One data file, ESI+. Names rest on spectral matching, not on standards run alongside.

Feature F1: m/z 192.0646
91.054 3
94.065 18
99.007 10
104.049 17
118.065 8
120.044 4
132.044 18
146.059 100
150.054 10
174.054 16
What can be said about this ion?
Ion C10H10NO3+, likely [M+H]+ of C10H9NO3; structure open. Estimated probability 0.88. It comes off at 273 s.
Peak formulas, by exact mass: 94.065 C6H8N+ loss of C4H2O3 | 99.007 C4H3O3+ loss of C6H7N | 104.049 C7H6N+ loss of C3H4O3 | 118.065 C8H8N+ loss of C2H2O3 | 132.044 C8H6NO+ loss of C2H4O2 | 146.059 C9H8NO+ loss of CH2O2 | 150.054 C8H8NO2+ loss of C2H2O | 174.054 C10H8NO2+ loss of H2O

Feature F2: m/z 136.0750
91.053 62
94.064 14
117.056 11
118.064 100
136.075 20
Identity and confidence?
Composition C8H10NO+; not identified further. Likely class: Organooxygen compounds. Possibly formed in the source. Estimated probability 1.00. It comes off at 273 s.
Peak formulas, by exact mass: 91.053 C7H7+ loss of CH3NO | 94.064 C6H8N+ loss of C2H2O | 117.056 C8H7N+• | 118.064 C8H8N+ loss of H2O | 136.075 C8H10NO+ precursor

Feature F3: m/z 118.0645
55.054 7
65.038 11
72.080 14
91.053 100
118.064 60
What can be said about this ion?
Composition C8H8N+; not identified further. Estimated probability 1.00. It comes off at 273 s.
Peak formulas, by exact mass: 65.038 C5H5+ loss of C3H3N | 91.053 C7H7+ loss of HCN | 118.064 C8H8N+ precursor

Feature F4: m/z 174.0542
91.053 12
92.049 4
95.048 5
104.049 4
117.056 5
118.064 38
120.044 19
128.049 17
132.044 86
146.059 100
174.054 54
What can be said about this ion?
Composition C10H8NO2+; not identified further. Possibly formed in the source. Estimated probability 1.00. It comes off at 274 s.
Peak formulas, by exact mass: 91.053 C7H7+ loss of C3HNO2 | 92.049 C6H6N+ loss of C4H2O2 | 118.064 C8H8N+ loss of C2O2 | 120.044 C7H6NO+ loss of C3H2O | 128.049 C9H6N+ loss of CH2O2 | 132.044 C8H6NO+ loss of C2H2O | 146.059 C9H8NO+ loss of CO | 174.054 C10H8NO2+ precursor

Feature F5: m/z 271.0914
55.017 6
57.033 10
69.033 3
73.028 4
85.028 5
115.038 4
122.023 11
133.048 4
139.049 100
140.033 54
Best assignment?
Ion C11H15N2O6+, likely [M+H]+ of C11H14N2O6; structure open. Estimated probability 0.86. It comes off at 274 s.
Peak formulas, by exact mass: 55.017 C3H3O+ | 57.033 C3H5O+ | 73.028 C3H5O2+ | 85.028 C4H5O2+ | 122.023 C6H4NO2+ | 139.049 C6H7N2O2+ | 140.033 C6H6NO3+
Ranked candidates for C11H14N2O6 [M+H]+: 1 Beta-ribofuranosylpyridin-4-one 3-carboxamide, NC(=O)c1cn(C2OC(CO)C(O)C2O)ccc1=O: 0.09 | NC(=O)c1cccn(C2OC(CO)C(O)C2O)c1=O: 0.06 | not listed: 0.85

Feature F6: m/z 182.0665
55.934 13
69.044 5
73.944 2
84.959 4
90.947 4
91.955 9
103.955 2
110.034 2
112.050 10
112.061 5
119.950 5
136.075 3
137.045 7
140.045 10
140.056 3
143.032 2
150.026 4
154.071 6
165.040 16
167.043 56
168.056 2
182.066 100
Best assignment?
Ion C6H8N5O2+, likely [M+H]+ of C6H7N5O2; structure open. Estimated probability 0.99. It comes off at 277 s.
Peak formulas, by exact mass: 69.044 C3H5N2+ | 110.034 C4H4N3O+ loss of C2H4N2O | 112.050 C4H6N3O+ loss of C2H2N2O | 137.045 C5H5N4O+ loss of CH3NO | 140.045 C5H6N3O2+ loss of CH2N2 | 154.071 C5H8N5O+ loss of CO | 165.040 C6H5N4O2+ loss of NH3 | 167.043 C5H5N5O2+• | 182.066 C6H8N5O2+ precursor
Ranked candidates for C6H7N5O2 [M+H]+: 2-imino-7-methyl-3H-purine-6,8-diol, Cn1c(=O)[nH]c2[nH]c(N)nc(=O)c21: 0.10 | not listed: 0.90

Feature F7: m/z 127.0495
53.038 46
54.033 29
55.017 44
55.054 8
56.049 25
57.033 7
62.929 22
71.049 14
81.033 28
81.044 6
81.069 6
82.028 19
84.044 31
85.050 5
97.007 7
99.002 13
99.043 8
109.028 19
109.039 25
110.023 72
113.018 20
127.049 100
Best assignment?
Composition C5H7N2O2+; not identified further. Likely class: Diazines. Estimated probability 0.99. It comes off at 278 s.
Peak formulas, by exact mass: 53.038 C4H5+ loss of CH2N2O2 | 54.033 C3H4N+ loss of C2H3NO2 | 55.017 C3H3O+ loss of C2H4N2O | 55.054 C4H7+ loss of CN2O2 | 56.049 C3H6N+ loss of C2HNO2 | 57.033 C3H5O+ loss of C2H2N2O | 71.049 C4H7O+ loss of CN2O | 81.044 C4H5N2+ loss of CH2O2 | 82.028 C4H4NO+ loss of CH3NO | 84.044 C4H6NO+ loss of HNCO | 109.039 C5H5N2O+ loss of H2O | 110.023 C5H4NO2+ loss of NH3 | 127.049 C5H7N2O2+ precursor

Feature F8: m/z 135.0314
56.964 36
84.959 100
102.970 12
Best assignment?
Unassigned. It comes off at 283 s.

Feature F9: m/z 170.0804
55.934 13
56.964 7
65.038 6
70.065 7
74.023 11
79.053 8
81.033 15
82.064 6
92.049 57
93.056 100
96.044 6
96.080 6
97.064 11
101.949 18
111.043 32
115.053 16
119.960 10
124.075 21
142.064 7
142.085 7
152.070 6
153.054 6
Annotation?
Composition C8H12NO3+; not identified further. Estimated probability 0.99. It comes off at 283 s.
Peak formulas, by exact mass: 65.038 C5H5+ | 70.065 C4H8N+ | 74.023 C2H4NO2+ loss of C6H8O | 79.053 C6H7+ loss of C2H5NO3 | 81.033 C5H5O+ loss of C3H7NO2 | 82.064 C5H8N+ loss of C3H4O3 | 92.049 C6H6N+ loss of C2H6O3 | 93.056 C6H7N+• | 96.044 C5H6NO+ loss of C3H6O2 | 96.080 C6H10N+ loss of C2H2O3 | 97.064 C6H9O+ loss of C2H3NO2 | 111.043 C6H7O2+ loss of C2H5NO | 124.075 C7H10NO+ loss of CH2O2 | 142.085 C7H12NO2+ loss of CO | 152.070 C8H10NO2+ loss of H2O | 153.054 C8H9O3+ loss of NH3

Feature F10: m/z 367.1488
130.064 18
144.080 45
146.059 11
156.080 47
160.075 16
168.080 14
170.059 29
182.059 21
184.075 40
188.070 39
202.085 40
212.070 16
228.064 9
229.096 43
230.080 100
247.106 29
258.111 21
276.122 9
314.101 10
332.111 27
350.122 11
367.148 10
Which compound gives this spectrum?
Level 3: C17H22N2O7 | [M+H]+ | 1-beta-D-Glucopyranosyl-L-tryptophan or isomer | NC(Cc1cn(C2OC(CO)C(O)C(O)C2O)c2ccccc12)C(=O)O. (Nucleosides, nucleotides, and analogues / Nucleoside and nucleotide analogues). It comes off at 284 s.
Peak formulas, by exact mass: 130.064 C9H8N+ | 144.080 C10H10N+ | 146.059 C9H8NO+ | 156.080 C11H10N+ | 160.075 C10H10NO+ | 168.080 C12H10N+ | 170.059 C11H8NO+ | 182.059 C12H8NO+ | 184.075 C12H10NO+ | 188.070 C11H10NO2+ | 202.085 C12H12NO2+ | 229.096 C13H13N2O2+ | 230.080 C13H12NO3+ | 258.111 C15H16NO3+ | 276.122 C15H18NO4+ loss of C2H5NO3 | 314.101 C17H16NO5+ loss of 2 H2O + NH3 | 332.111 C17H18NO6+ loss of H2O + NH3 | 367.148 C17H23N2O7+ precursor

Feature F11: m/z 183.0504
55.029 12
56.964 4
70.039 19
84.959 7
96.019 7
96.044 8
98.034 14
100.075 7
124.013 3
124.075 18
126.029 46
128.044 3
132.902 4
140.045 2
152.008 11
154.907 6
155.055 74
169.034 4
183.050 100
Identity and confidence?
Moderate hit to 1-methyluric acid, Cn1c(=O)[nH]c2[nH]c(=O)[nH]c2c1=O; C6H6N4O3 as [M+H]+. The formula is firmer than the structure. Belongs to Imidazopyrimidines. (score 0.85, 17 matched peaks). It comes off at 284 s.
Peak formulas, by exact mass: 55.029 C2H3N2+ | 96.019 C3H2N3O+ loss of C3H5NO2 | 98.034 C3H4N3O+ loss of C3H3NO2 | 124.013 C4H2N3O2+ loss of C2H5NO | 126.029 C4H4N3O2+ loss of C2H3NO | 128.044 C4H6N3O2+ loss of C2HNO | 140.045 C5H6N3O2+ loss of HNCO | 155.055 C5H7N4O2+ loss of CO | 183.050 C6H7N4O3+ precursor

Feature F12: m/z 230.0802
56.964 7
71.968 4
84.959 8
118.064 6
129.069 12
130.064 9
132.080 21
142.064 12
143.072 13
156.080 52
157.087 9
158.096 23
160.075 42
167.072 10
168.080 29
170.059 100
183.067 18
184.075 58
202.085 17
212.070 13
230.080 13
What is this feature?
The ion is best explained as C13H12NO3+. Co-elutes with F10, which gives this ion as a fragment: possibly formed in the source. It comes off at 285 s.
Peak formulas, by exact mass: 118.064 C8H8N+ | 129.069 C10H9+ | 130.064 C9H8N+ | 132.080 C9H10N+ loss of C4H2O3 | 142.064 C10H8N+ loss of C3H4O3 | 143.072 C10H9N+• | 156.080 C11H10N+ loss of C2H2O3 | 158.096 C11H12N+ loss of C2O3 | 160.075 C10H10NO+ loss of C3H2O2 | 167.072 C12H9N+• | 168.080 C12H10N+ loss of CH2O3 | 170.059 C11H8NO+ loss of C2H4O2 | 183.067 C12H9NO+• | 184.075 C12H10NO+ loss of CH2O2 | 202.085 C12H12NO2+ loss of CO | 212.070 C13H10NO2+ loss of H2O | 230.080 C13H12NO3+ precursor

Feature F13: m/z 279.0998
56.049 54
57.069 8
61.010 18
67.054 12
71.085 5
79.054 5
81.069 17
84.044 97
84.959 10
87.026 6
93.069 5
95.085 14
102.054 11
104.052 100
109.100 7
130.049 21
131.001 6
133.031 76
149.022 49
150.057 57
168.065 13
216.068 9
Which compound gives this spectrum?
C10H18N2O5S, [M+H]+: gamma-Glutamylmethionine or an isomer (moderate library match). CSCCC(NC(=O)CCC(N)C(=O)O)C(=O)O. Belongs to Carboxylic acids and derivatives. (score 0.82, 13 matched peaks). It comes off at 287 s.
Peak formulas, by exact mass: 56.049 C3H6N+ | 61.010 C2H5S+ | 84.044 C4H6NO+ | 87.026 C4H7S+ | 102.054 C4H8NO2+ | 104.052 C4H10NS+ | 130.049 C5H8NO3+ | 133.031 C5H9O2S+ | 149.022 C8H5O3+ | 150.057 C5H12NO2S+ | 168.065 C8H10NO3+

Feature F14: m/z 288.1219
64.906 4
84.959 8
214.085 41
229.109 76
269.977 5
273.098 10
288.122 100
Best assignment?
Composition C16H18NO4+; not identified further. Estimated probability 1.00. It comes off at 291 s.
Peak formulas, by exact mass: 214.085 C13H12NO2+ loss of C3H6O2 | 229.109 C14H15NO2+• | 273.098 C15H15NO4+• | 288.122 C16H18NO4+ precursor

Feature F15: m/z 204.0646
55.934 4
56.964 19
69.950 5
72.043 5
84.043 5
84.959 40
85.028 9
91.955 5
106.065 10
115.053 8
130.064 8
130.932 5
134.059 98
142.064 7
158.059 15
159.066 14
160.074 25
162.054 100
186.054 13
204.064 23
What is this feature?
Composition C11H10NO3+; not identified further. Estimated probability 1.00. It comes off at 295 s.
Peak formulas, by exact mass: 72.043 C3H6NO+ | 84.043 C4H6NO+ | 85.028 C4H5O2+ | 106.065 C7H8N+ loss of C4H2O3 | 115.053 C9H7+ loss of C2H3NO3 | 130.064 C9H8N+ loss of C2H2O3 | 134.059 C8H8NO+ loss of C3H2O2 | 142.064 C10H8N+ loss of CH2O3 | 158.059 C10H8NO+ loss of CH2O2 | 159.066 C10H9NO+• | 160.074 C10H10NO+ loss of CO2 | 162.054 C9H8NO2+ loss of C2H2O | 186.054 C11H8NO2+ loss of H2O | 204.064 C11H10NO3+ precursor

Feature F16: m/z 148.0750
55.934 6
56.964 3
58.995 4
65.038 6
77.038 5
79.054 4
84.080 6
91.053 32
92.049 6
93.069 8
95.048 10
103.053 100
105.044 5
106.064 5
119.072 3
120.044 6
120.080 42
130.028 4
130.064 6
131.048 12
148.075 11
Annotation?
Composition C9H10NO+; not identified further. Estimated probability 1.00. It comes off at 302 s.
Peak formulas, by exact mass: 65.038 C5H5+ loss of C4H5NO | 77.038 C6H5+ loss of C3H5NO | 79.054 C6H7+ loss of C3H3NO | 91.053 C7H7+ loss of C2H3NO | 92.049 C6H6N+ loss of C3H4O | 93.069 C7H9+ loss of C2HNO | 95.048 C6H7O+ loss of C3H3N | 103.053 C8H7+ loss of CH3NO | 106.064 C7H8N+ loss of C2H2O | 120.044 C7H6NO+ loss of C2H4 | 120.080 C8H10N+ loss of CO | 130.064 C9H8N+ loss of H2O | 131.048 C9H7O+ loss of NH3 | 148.075 C9H10NO+ precursor

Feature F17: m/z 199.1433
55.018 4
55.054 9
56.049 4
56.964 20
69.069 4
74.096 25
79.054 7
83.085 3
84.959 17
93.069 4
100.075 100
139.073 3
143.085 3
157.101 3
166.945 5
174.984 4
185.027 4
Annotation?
Composition C10H19N2O2+; not identified further. Estimated probability 0.99. It comes off at 305 s.
Peak formulas, by exact mass: 55.054 C4H7+ | 56.049 C3H6N+ | 69.069 C5H9+ | 74.096 C4H12N+ | 79.054 C6H7+ | 100.075 C5H10NO+ loss of C5H9NO

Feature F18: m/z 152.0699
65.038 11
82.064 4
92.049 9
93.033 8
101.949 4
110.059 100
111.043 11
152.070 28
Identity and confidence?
Neutral formula C8H9NO2 ([M+H]+); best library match Acetaminophen, SMILES CC(=O)Nc1ccc(O)cc1. The isomer 2-Acetamidophenol (CC(=O)Nc1ccccc1O) fits about as well. (Benzenoids / Phenols). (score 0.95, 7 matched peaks). It comes off at 308 s.
Peak formulas, by exact mass: 65.038 C5H5+ loss of C3H5NO2 | 82.064 C5H8N+ loss of C3H2O2 | 92.049 C6H6N+ loss of C2H4O2 | 93.033 C6H5O+ loss of C2H5NO | 110.059 C6H8NO+ loss of C2H2O | 111.043 C6H7O2+ loss of C2H3N | 152.070 C8H10NO2+ precursor

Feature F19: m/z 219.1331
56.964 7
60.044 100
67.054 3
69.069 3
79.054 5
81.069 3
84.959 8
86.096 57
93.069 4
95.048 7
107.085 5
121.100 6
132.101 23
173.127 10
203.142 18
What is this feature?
Level 3: C9H18N2O4 | [M+H]+ | Serylleucine or isomer | CC(C)CC(NC(=O)C(N)CO)C(=O)O. Class: Organic acids and derivatives / Carboxylic acids and derivatives. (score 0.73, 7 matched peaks). It comes off at 309 s.
Peak formulas, by exact mass: 60.044 C2H6NO+ | 86.096 C5H12N+ | 132.101 C6H14NO2+ loss of C3H5NO2 | 173.127 C8H17N2O2+ loss of CH2O2

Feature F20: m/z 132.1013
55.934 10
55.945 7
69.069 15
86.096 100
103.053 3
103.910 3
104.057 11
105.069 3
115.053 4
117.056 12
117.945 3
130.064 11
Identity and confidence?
Composition C6H14NO2+; not identified further. Likely class: Carboxylic acids and derivatives. Possibly formed in the source. Estimated probability 1.00. It comes off at 310 s.
Peak formulas, by exact mass: 69.069 C5H9+ loss of CH5NO2 | 86.096 C5H12N+ loss of CH2O2

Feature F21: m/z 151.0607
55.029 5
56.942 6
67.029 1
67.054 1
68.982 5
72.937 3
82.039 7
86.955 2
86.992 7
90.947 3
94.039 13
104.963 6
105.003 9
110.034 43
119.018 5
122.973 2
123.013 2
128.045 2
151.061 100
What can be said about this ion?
Composition C6H7N4O+; not identified further. Estimated probability 1.00. It comes off at 310 s.
Peak formulas, by exact mass: 55.029 C2H3N2+ loss of C4H4N2O | 82.039 C3H4N3+ loss of C3H3NO | 94.039 C4H4N3+ loss of C2H3NO | 110.034 C4H4N3O+ loss of C2H3N | 151.061 C6H7N4O+ precursor

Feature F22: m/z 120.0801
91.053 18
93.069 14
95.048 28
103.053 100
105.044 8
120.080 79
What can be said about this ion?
Composition C8H10N+; not identified further. Possibly formed in the source. Estimated probability 1.00. It comes off at 314 s.
Peak formulas, by exact mass: 91.053 C7H7+ loss of CH3N | 93.069 C7H9+ loss of HCN | 103.053 C8H7+ loss of NH3 | 120.080 C8H10N+ precursor

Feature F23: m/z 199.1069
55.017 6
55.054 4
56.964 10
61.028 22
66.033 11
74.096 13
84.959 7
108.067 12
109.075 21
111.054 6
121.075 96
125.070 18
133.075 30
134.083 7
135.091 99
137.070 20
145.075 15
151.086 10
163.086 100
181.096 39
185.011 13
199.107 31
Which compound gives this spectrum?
Ion C9H15N2O3+, likely [M+H]+ of C9H14N2O3; structure open. Likely class: Diazines. Estimated probability 0.97. It comes off at 316 s.
Peak formulas, by exact mass: 55.017 C3H3O+ | 55.054 C4H7+ | 61.028 C2H5O2+ | 66.033 C4H4N+ | 74.096 C4H12N+ | 108.067 C6H8N2+• | 109.075 C6H9N2+ loss of C3H6O3 | 111.054 C5H7N2O+ loss of C4H8O2 | 121.075 C7H9N2+ loss of C2H6O3 | 125.070 C6H9N2O+ loss of C3H6O2 | 133.075 C8H9N2+ loss of CH6O3 | 135.091 C8H11N2+ loss of CH2O2 + H2O | 137.070 C7H9N2O+ loss of C2H6O2 | 145.075 C9H9N2+ loss of 3 H2O | 151.086 C8H11N2O+ loss of CH4O2 | 163.086 C9H11N2O+ loss of 2 H2O | 181.096 C9H13N2O2+ loss of H2O | 199.107 C9H15N2O3+ precursor
Ranked candidates for C9H14N2O3 [M+H]+: 4-(6-methylpyrazin-2-yl)butane-1,2,3-triol, Cc1cncc(CC(O)C(O)CO)n1: 0.16 | 2-Methyl-3-(2',3',4'-trihydroxybutyl)pyrazine, Cc1nccnc1CC(O)C(O)CO: 0.13 | not listed: 0.71

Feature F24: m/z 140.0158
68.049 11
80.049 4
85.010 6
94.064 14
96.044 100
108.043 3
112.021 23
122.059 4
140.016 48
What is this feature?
Composition C6H6NOS+; not identified further. Estimated probability 1.00. It comes off at 319 s.
Peak formulas, by exact mass: 68.049 C4H6N+ loss of C2OS | 85.010 C4H5S+ loss of C2HNO | 96.044 C5H6NO+ loss of CS | 112.021 C5H6NS+ loss of CO | 140.016 C6H6NOS+ precursor

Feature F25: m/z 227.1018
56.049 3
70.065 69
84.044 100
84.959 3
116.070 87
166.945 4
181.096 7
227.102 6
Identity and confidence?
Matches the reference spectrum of PyroGlu-Pro. Formula C10H14N2O4, ion [M+H]+, structure C1CC(=O)NC1C(=O)N1CCCC1C(=O)O. Belongs to Organic acids and derivatives > Carboxylic acids and derivatives. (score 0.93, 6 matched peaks). It comes off at 325 s.
Peak formulas, by exact mass: 56.049 C3H6N+ | 70.065 C4H8N+ pyrrolinium (proline/pyrrolidine immonium) | 84.044 C4H6NO+ (*C1CCC(=O)N1) | 116.070 C5H10NO2+ | 181.096 C9H13N2O2+ loss of CH2O2 | 227.102 C10H15N2O4+ precursor

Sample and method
Source: Homo sapiens
Acquired on: Orbitrap Fusion Lumos
Study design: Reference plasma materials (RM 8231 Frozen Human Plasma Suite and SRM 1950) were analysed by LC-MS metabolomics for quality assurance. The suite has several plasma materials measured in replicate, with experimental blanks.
Run details: material: plasma (NIST SRM 1950); extract: cold ethanol protein precipitation; method: C18 HSS T3, positive mode
Data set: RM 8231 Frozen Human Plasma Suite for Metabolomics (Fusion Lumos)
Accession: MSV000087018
